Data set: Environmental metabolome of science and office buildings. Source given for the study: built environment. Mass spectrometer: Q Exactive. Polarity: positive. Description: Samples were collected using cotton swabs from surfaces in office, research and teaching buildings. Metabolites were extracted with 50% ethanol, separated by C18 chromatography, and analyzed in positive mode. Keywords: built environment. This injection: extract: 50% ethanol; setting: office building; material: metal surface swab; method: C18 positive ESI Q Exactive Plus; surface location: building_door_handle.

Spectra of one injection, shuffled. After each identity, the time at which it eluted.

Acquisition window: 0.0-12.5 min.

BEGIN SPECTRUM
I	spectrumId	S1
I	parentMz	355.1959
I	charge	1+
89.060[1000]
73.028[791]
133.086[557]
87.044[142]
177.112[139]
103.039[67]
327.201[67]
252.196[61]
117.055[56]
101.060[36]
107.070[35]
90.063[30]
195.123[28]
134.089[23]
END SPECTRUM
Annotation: C15H31O9+; most likely C15H30O9 as [M+H]+. No structure assigned. RT = 2.8 min.
Ranked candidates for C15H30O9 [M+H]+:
- 0.22 O=COCCOCCOCCOCCOCCOCCOCCO (in silico)
- 0.78 something else

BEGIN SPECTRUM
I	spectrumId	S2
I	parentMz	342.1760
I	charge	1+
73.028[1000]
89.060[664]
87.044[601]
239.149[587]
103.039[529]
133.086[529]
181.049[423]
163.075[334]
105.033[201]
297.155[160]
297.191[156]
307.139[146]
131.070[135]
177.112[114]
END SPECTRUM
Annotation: Main product ions: 89.060 C4H9O2+, 73.028 C3H5O2+. C13H28NO9+; most likely C13H24O9 as [M+NH4]+. No structure assigned. RT = 2.6 min.
Ranked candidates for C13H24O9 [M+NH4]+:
- 0.09 O=COCCOCCOCCOCCOCCOCC(=O)O (in silico)
- 0.06 O=COC(=O)COCCOCCOCCOCCOCCO (in silico)
- 0.85 something else

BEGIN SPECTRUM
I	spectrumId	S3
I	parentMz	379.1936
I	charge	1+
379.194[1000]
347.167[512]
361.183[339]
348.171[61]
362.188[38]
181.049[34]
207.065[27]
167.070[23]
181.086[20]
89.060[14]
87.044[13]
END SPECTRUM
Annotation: Assigned ions: 361.183 C21H29O3S+, 347.167 C20H27O3S+, 207.065 C11H11O4+, 181.049 C9H9O4+, 167.070 C9H11O3+. Formula only (level 4): C21H30O4S, [M+H]+. RT = 2.6 min

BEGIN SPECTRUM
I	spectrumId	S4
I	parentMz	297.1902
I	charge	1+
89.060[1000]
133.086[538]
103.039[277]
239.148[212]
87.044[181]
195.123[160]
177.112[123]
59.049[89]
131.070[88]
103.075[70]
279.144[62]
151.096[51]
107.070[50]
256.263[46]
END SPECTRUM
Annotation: C13H29O7+; most likely C13H28O7 as [M+H]+. No structure assigned. Class: Organooxygen compounds. RT = 2.3 min.
Ranked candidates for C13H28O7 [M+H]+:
- 0.19 hexaethylene glycol monomethyl ether, COCCOCCOCCOCCOCCOCCO
- 0.11 CC(CO)OCCOCCOCCOCCOCCO (in silico)
- 0.10 OCCCOCCOCCOCCOCCOCCO
- 0.09 CC(O)COCCOCCOCCOCCOCCO
- 0.51 something else

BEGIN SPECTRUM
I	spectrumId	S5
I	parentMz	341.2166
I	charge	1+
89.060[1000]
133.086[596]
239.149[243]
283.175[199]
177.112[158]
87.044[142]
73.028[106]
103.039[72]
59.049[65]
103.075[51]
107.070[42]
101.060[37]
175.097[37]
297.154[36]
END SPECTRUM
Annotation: C15H33O8+; most likely C15H32O8 as [M+H]+. No structure assigned. RT = 2.7 min.
Ranked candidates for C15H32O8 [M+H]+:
- 0.26 CC(O)COCCOCCOCCOCCOCCOCCO
- 0.21 COCCOCCOCCOCCOCCOCCOCCO
- 0.10 OCCCOCCOCCOCCOCCOCCOCCO
- 0.08 CC(CO)OCCOCCOCCOCCOCCOCCO (in silico)
- 0.35 something else

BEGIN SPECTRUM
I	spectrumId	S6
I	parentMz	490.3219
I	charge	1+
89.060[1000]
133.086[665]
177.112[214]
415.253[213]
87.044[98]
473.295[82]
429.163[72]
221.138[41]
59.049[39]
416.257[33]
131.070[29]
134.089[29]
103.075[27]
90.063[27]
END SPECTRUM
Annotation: C21H48NO11+; most likely C21H44O11 as [M+NH4]+. No structure assigned. RT = 3.2 min.
Ranked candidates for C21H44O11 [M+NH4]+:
- 0.30 COCCOCCOCCOCCOCCOCCOCCOCCOCCOCCO
- 0.03 OCCOCCOCCOCCOCCCOCCOCCOCCOCCOCCO (in silico)
- 0.03 CC(O)COCCOCCOCCOCCOCCOCCOCCOCCOCCO
- 0.64 something else

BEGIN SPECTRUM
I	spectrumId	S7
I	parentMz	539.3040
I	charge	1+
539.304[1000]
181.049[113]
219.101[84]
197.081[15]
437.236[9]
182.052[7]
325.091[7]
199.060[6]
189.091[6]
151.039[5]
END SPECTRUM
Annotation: C23H48NaO12+; most likely C23H48O12 as [M+Na]+. No structure assigned. This ion alone may not settle the call. RT = 3.3 min

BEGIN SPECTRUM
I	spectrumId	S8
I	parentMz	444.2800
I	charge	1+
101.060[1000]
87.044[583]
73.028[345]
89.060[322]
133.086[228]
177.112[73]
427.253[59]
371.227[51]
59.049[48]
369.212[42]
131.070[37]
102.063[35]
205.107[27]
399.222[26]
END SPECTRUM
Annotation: Main product ions: 177.112 C8H17O4+, 133.086 C6H13O3+, 101.060 C5H9O2+, 89.060 C4H9O2+, 87.044 C4H7O2+, 73.028 C3H5O2+. Tentative composition C19H42NO10+. RT = 3.5 min.
Ranked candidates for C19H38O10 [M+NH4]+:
- 0.45 CCOC(=O)CCOCCOCCOCCOCCOCCOCCOCCO
- 0.55 something else

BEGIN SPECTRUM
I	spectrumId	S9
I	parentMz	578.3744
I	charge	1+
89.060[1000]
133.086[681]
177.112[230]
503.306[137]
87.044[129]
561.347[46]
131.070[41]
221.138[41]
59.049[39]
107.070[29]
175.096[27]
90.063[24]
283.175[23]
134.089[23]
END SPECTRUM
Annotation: Fragments: 561.347 C25H53O13+, 503.306 C22H47O12+, 177.112 C8H17O4+, 133.086 C6H13O3+, 89.060 C4H9O2+, 87.044 C4H7O2+. C25H56NO13+; most likely C25H52O13 as [M+NH4]+. No structure assigned. Class: Organooxygen compounds. RT = 3.4 min.
Ranked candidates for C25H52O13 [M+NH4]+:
- 0.30 COCCOCCOCCOCCOCCOCCOCCOCCOCCOCCOCCOCCO
- 0.13 CC(O)COCCOCCOCCOCCOCCOCCOCCOCCOCCOCCOCCO
- 0.04 OCCCOCCOCCOCCOCCOCCOCCOCCOCCOCCOCCOCCO (in silico)
- 0.53 something else

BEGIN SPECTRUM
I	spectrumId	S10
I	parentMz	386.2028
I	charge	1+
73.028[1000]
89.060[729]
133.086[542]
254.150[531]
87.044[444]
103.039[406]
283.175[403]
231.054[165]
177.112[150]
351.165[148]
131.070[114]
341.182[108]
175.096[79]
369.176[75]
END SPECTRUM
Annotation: C15H32NO10+; most likely C15H28O10 as [M+NH4]+. No structure assigned. RT = 2.9 min

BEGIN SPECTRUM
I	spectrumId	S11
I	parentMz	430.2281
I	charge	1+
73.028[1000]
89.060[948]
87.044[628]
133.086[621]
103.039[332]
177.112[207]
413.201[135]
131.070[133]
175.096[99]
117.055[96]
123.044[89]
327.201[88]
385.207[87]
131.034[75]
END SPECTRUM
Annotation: Peaks explained: 133.086 C6H13O3+, 89.060 C4H9O2+, 87.044 C4H7O2+, 73.028 C3H5O2+. C17H36NO11+; most likely C17H32O11 as [M+NH4]+. No structure assigned. RT = 3.1 min

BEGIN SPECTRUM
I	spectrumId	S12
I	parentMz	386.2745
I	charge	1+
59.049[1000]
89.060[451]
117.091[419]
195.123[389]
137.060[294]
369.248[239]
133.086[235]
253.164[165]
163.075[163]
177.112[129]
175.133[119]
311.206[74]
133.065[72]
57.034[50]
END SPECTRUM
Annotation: C17H40NO8+; most likely C17H36O8 as [M+NH4]+. No structure assigned. RT = 3.4 min.
Ranked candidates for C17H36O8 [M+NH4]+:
- 0.12 CC(CO)OCC(C)OCC(C)OCCOCCOCCOCCO (in silico)
- 0.88 something else

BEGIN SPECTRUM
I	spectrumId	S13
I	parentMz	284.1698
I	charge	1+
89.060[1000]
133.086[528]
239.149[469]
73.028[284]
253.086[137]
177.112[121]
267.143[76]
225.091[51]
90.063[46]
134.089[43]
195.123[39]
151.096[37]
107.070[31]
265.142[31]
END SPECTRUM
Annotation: C11H26NO7+; most likely C11H22O7 as [M+NH4]+. No structure assigned. RT = 1.7 min.
Ranked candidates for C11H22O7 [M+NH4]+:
- 0.21 O=COCCOCCOCCOCCOCCO (in silico)
- 0.79 something else

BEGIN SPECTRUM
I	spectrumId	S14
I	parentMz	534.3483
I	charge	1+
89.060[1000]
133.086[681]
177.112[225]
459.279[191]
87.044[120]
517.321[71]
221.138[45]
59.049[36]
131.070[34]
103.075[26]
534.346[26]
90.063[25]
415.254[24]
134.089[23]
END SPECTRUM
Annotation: C23H52NO12+; most likely C23H48O12 as [M+NH4]+. No structure assigned. RT = 3.3 min.
Ranked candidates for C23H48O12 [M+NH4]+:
- 0.30 CC(O)COCCOCCOCCOCCOCCOCCOCCOCCOCCOCCO
- 0.28 COCCOCCOCCOCCOCCOCCOCCOCCOCCOCCOCCO
- 0.12 OCCCOCCOCCOCCOCCOCCOCCOCCOCCOCCOCCO
- 0.03 CC(CO)OCCOCCOCCOCCOCCOCCOCCOCCOCCOCCO (in silico)
- 0.27 something else

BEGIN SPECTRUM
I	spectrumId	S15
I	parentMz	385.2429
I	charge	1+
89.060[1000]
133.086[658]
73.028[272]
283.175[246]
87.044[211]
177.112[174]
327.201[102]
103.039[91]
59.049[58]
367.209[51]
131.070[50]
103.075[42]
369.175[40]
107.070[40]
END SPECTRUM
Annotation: Assigned ions: 133.086 C6H13O3+, 89.060 C4H9O2+, 73.028 C3H5O2+. C17H37O9+; most likely C17H36O9 as [M+H]+. No structure assigned. Class: Organooxygen compounds. RT = 2.9 min.
Ranked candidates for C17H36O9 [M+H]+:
- 0.15 COCCOCCOCCOCCOCCOCCOCCOCCO
- 0.08 CC(CO)OCCOCCOCCOCCOCCOCCOCCO (in silico)
- 0.05 CC(O)COCCOCCOCCOCCOCCOCCOCCO
- 0.03 OCCCOCCOCCOCCOCCOCCOCCOCCO (in silico)
- 0.69 something else

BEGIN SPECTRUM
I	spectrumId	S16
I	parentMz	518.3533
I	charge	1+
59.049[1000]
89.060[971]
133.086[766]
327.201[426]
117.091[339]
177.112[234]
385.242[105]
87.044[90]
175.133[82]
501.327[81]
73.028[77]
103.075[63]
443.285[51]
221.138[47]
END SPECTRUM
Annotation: C23H52NO11+; most likely C23H48O11 as [M+NH4]+. No structure assigned. RT = 3.7 min.
Ranked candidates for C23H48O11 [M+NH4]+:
- 0.16 CC(CO)OCC(C)OCC(C)OCCOCCOCCOCCOCCOCCOCCO (in silico)
- 0.84 something else

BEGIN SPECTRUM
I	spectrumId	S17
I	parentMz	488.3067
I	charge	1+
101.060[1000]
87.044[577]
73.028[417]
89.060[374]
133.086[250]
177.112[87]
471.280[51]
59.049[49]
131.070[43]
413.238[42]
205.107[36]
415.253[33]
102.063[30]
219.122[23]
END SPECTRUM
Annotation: Peaks explained: 101.060 C5H9O2+, 87.044 C4H7O2+, 73.028 C3H5O2+. C21H46NO11+; most likely C21H42O11 as [M+NH4]+. No structure assigned. RT = 3.6 min

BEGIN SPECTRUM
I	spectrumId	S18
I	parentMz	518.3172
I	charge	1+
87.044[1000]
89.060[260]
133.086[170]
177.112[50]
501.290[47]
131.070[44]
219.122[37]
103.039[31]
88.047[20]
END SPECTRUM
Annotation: Main product ions: 133.086 C6H13O3+, 89.060 C4H9O2+, 87.044 C4H7O2+. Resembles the [M+NH4]+ spectrum of undecaethylene glycol (OCCOCCOCCOCCOCCOCCOCCOCCOCCOCCOCCO, m/z 520.3328); the precursor differs by -H2. 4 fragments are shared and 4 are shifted. So [M+NH4]+ of C22H44O12. Treat the relationship as a lead only. RT = 3.4 min

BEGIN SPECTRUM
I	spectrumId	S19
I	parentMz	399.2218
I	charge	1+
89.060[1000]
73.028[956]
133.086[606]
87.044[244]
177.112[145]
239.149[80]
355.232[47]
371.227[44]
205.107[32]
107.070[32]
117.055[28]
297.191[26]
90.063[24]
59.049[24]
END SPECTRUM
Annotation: Fragments: 133.086 C6H13O3+, 89.060 C4H9O2+, 73.028 C3H5O2+. C17H35O10+; most likely C17H34O10 as [M+H]+. No structure assigned. RT = 3.1 min.
Ranked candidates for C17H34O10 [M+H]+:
- 0.17 O=COCCOCCOCCOCCOCCOCCOCCOCCO (in silico)
- 0.15 O=C(O)CCOCCOCCOCCOCCOCCOCCOCCO
- 0.68 something else

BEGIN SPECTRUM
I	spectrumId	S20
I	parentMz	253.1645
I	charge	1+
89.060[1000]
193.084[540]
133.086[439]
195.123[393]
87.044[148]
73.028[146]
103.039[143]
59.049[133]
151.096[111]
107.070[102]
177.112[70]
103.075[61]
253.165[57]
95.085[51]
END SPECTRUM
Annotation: C11H25O6+; most likely C11H24O6 as [M+H]+. No structure assigned. RT = 1.1 min.
Ranked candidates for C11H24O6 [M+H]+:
- 0.11 CC(CO)OCCOCCOCCOCCO (in silico)
- 0.89 something else

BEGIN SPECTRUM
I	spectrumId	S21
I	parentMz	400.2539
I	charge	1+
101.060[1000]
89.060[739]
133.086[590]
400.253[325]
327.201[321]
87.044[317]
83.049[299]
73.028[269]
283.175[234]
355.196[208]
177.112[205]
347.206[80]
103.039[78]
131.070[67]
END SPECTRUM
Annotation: Fragment formulas: 133.086 C6H13O3+, 101.060 C5H9O2+, 89.060 C4H9O2+. C17H38NO9+; most likely C17H34O9 as [M+NH4]+. No structure assigned. RT = 2.8 min

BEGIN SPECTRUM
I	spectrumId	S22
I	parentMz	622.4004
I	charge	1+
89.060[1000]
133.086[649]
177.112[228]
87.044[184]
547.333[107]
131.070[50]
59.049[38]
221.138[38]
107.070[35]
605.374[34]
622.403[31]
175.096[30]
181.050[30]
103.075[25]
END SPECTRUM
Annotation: Peaks explained: 177.112 C8H17O4+, 133.086 C6H13O3+, 89.060 C4H9O2+. C27H60NO14+; most likely C27H56O14 as [M+NH4]+. No structure assigned. RT = 3.5 min.
Ranked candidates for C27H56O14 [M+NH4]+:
- 0.30 COCCOCCOCCOCCOCCOCCOCCOCCOCCOCCOCCOCCOCCO
- 0.04 CC(O)COCCOCCOCCOCCOCCOCCOCCOCCOCCOCCOCCOCCO (in silico)
- 0.66 something else

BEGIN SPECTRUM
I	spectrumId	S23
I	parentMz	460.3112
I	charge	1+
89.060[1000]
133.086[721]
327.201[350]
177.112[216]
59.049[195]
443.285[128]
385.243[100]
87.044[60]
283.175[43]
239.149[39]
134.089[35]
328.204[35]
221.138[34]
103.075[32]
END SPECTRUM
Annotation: C20H46NO10+; most likely C20H42O10 as [M+NH4]+. No structure assigned. Class: Organooxygen compounds. RT = 3.3 min.
Ranked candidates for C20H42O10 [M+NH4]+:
- 0.09 CC(O)COC(C)COCCOCCOCCOCCOCCOCCOCCO (in silico)
- 0.06 CC(CO)OCC(C)OCCOCCOCCOCCOCCOCCOCCO (in silico)
- 0.85 something else

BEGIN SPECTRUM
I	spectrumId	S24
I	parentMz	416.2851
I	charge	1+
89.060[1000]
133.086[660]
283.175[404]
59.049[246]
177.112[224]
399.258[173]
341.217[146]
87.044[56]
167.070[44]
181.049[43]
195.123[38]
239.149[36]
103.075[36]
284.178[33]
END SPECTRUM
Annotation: Fragment formulas: 283.175 C12H27O7+, 133.086 C6H13O3+, 89.060 C4H9O2+, 59.049 C3H7O+. C18H42NO9+; most likely C18H38O9 as [M+NH4]+. No structure assigned. RT = 3.2 min.
Ranked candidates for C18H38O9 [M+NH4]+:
- 0.13 CC(O)COC(C)COCCOCCOCCOCCOCCOCCO (in silico)
- 0.05 COCCOCCOCCOCCOCCOCCOCCOCCCO
- 0.05 COCCOCCOCCOCCOCCOCCOCCOCCOC
- 0.03 CC(CO)OCC(C)OCCOCCOCCOCCOCCOCCO (in silico)
- 0.74 something else

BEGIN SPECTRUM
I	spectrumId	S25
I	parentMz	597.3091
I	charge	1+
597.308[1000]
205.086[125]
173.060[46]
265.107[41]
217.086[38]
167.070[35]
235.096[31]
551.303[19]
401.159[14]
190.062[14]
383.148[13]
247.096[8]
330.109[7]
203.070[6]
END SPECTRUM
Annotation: C25H50NaO14+; most likely C25H50O14 as [M+Na]+. No structure assigned. Class: Carboxylic acids and derivatives. This ion alone may not settle the call. RT = 3.5 min
